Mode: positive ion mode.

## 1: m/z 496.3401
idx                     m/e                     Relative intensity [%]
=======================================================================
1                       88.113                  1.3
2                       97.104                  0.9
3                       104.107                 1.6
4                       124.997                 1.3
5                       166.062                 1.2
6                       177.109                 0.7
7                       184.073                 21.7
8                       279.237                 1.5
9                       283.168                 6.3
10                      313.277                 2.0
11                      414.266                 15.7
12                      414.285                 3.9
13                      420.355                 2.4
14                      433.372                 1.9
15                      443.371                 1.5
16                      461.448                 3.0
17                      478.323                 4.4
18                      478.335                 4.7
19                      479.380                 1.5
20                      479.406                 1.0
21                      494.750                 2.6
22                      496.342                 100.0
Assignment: Fragments are those of a lysophosphatidylcholine. Mass fits LPC 16:0, C24H50NO7P, as [M+H]+. RT 292 s.
Peaks:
  m/z 88.113 C5H14N+
  m/z 104.107 C5H14NO+
  m/z 184.073 C5H15NO4P+
  m/z 283.168 C12H28O5P+
  m/z 496.342 precursor

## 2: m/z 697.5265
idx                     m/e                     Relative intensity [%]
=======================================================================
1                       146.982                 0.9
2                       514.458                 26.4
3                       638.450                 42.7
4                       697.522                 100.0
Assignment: [M+Na]+ of SM 32:1;O2, C37H75N2O6P. Estimated probability 0.96. RT 308 s.
Peaks:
  m/z 514.458 C32H61NNaO2+
  m/z 638.450 C34H66NNaO6P+
  m/z 697.522 precursor

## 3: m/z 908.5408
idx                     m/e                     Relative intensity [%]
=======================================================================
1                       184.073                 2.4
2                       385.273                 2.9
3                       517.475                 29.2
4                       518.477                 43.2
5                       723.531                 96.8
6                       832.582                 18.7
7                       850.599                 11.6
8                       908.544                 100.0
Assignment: Level 3: PS 46:12 | C52H78NO10P | [M+H]+. Sum composition; the individual chains are not resolved. RT 304 s.
Peaks:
  m/z 518.477 C30H64NO5+
  m/z 908.544 precursor

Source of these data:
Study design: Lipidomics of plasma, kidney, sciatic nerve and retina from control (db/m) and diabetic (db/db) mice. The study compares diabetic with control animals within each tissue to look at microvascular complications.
Run type: pooled QC
Study: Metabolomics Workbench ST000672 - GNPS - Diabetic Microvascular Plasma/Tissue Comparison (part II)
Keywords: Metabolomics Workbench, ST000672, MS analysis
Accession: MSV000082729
